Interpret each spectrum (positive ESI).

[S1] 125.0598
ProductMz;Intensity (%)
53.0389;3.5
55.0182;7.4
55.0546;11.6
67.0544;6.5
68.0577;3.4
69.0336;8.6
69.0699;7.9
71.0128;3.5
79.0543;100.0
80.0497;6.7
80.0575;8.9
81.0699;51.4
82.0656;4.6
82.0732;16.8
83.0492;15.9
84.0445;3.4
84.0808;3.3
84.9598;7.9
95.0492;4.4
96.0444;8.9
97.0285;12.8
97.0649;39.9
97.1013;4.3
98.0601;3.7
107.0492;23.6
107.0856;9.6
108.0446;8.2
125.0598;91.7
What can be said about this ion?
The ion is C7H9O2+. RT 205 s.
Peaks: 55.0182 C3H3O+ (loss of C4H6O); 55.0546 C4H7+ (loss of C3H2O2); 67.0544 C5H7+ (loss of C2H2O2); 69.0336 C4H5O+ (loss of C3H4O); 69.0699 C5H9+ (loss of C2O2); 79.0543 C6H7+ (loss of CH2O2); 81.0699 C6H9+ (loss of CO2); 83.0492 C5H7O+ (loss of C2H2O); 95.0492 C6H7O+ (loss of CH2O); 97.0285 C5H5O2+ (loss of C2H4); 97.0649 C6H9O+ (loss of CO); 107.0492 C7H7O+ (loss of H2O); 125.0598 precursor

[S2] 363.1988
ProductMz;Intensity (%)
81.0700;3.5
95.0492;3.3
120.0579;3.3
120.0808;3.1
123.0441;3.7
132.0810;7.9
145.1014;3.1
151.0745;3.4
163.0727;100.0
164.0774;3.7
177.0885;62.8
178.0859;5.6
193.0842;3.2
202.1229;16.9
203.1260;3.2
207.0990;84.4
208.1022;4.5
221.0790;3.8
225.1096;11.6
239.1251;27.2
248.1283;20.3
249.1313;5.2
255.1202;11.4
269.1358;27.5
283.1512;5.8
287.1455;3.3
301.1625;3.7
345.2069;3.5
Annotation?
Likely formula C13H26N6O6 ([M+H]+, ion C13H27N6O6+). RT 203 s.
Possible structures for C13H26N6O6 [M+H]+ (probability): 46% COCN(CO)c1nc(N(CO)COC)nc(N(COC)COC)n1; 23% COCN(COC)c1nc(N(CO)CO)nc(N(COC)COC)n1; 31% other
Peaks: 132.0810 C9H10N+; 163.0727 C6H7N6+; 177.0885 C7H9N6+ (loss of C6H18O6); 178.0859 C10H12NO2+ (loss of C3H15N5O4); 269.1358 C10H17N6O3+ (loss of C3H10O3); 283.1512 C11H19N6O3+ (loss of C2H8O3)

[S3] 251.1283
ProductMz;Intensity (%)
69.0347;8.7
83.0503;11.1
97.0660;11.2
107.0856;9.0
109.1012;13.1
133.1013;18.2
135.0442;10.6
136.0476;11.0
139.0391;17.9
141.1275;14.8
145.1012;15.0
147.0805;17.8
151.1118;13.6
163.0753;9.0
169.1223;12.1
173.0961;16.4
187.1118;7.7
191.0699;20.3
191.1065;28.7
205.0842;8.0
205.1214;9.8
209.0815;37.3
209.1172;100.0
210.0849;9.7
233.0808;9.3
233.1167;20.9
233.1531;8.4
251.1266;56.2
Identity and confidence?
The ion is C14H19O4+. RT 204 s.
Peaks: 107.0856 C8H11+ (loss of C6H8O4); 109.1012 C8H13+ (loss of C6H6O4); 133.1013 C10H13+ (loss of C4H6O4); 135.0442 C8H7O2+ (loss of C6H12O2); 139.0391 C7H7O3+ (loss of C7H12O); 145.1012 C11H13+ (loss of C3H6O4); 147.0805 C10H11O+ (loss of C4H8O3); 151.1118 C10H15O+ (loss of C4H4O3); 163.0753 C10H11O2+ (loss of C4H8O2); 169.1223 C10H17O2+ (loss of C4H2O2); 173.0961 C12H13O+ (loss of C2H6O3); 187.1118 C13H15O+ (loss of CH2O2 + H2O); 191.0699 C11H11O3+ (loss of C3H8O); 191.1065 C12H15O2+ (loss of C2H4O2); 205.1214 C13H17O2+ (loss of CH2O2); 209.0815 C11H13O4+ (loss of C3H6); 209.1172 C12H17O3+ (loss of C2H2O); 233.1167 C14H17O3+ (loss of H2O); 251.1266 precursor

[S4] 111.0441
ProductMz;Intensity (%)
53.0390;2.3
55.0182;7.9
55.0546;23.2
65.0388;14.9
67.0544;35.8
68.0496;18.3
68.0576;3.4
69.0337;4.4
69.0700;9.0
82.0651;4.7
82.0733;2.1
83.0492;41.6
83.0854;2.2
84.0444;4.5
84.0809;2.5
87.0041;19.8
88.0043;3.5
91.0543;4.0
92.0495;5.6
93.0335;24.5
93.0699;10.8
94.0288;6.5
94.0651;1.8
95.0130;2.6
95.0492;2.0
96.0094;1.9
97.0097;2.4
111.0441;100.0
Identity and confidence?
The ion is C6H7O2+. RT 205 s.
Peaks: 53.0390 C4H5+ (loss of C2H2O2); 55.0182 C3H3O+ (loss of C3H4O); 55.0546 C4H7+ (loss of C2O2); 65.0388 C5H5+ (loss of CH2O2); 67.0544 C5H7+ (loss of CO2); 69.0337 C4H5O+ (loss of C2H2O); 83.0492 C5H7O+ (loss of CO); 93.0335 C6H5O+ (loss of H2O); 95.0130 C5H3O2+ (loss of CH4); 111.0441 precursor

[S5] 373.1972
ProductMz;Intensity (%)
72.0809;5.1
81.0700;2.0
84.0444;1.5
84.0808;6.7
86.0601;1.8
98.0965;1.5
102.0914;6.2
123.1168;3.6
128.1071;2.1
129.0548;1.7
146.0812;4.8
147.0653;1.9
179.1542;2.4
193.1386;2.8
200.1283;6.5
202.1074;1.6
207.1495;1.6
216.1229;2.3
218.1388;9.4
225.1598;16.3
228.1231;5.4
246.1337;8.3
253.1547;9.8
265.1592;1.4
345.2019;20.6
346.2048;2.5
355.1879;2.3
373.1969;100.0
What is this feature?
The ion is C17H29N2O7+. RT 205 s.
Peaks: 72.0809 C4H10N+; 81.0700 C6H9+; 84.0444 C4H6NO+; 84.0808 C5H10N+; 86.0601 C4H8NO+; 98.0965 C6H12N+; 102.0914 C5H12NO+; 123.1168 C9H15+; 128.1071 C7H14NO+; 129.0548 C6H9O3+; 146.0812 C6H12NO3+; 147.0653 C6H11O4+; 179.1542 C11H19N2+ (loss of C6H10O7); 200.1283 C10H18NO3+ (loss of C7H11NO4); 202.1074 C9H16NO4+ (loss of C8H13NO3); 207.1495 C12H19N2O+ (loss of C5H10O6); 216.1229 C10H18NO4+ (loss of C7H11NO3); 218.1388 C10H20NO4+ (loss of C7H9NO3); 225.1598 C12H21N2O2+ (loss of C5H8O5); 228.1231 C11H18NO4+ (loss of C6H11NO3); 246.1337 C11H20NO5+ (loss of C6H9NO2); 253.1547 C13H21N2O3+ (loss of C4H8O4); 345.2019 C16H29N2O6+ (loss of CO); 373.1969 precursor

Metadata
Acquired on: Q Exactive
Run type: pooled QC
Method: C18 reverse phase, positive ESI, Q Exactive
Project: Chemical and Genetic Fungal Diversity
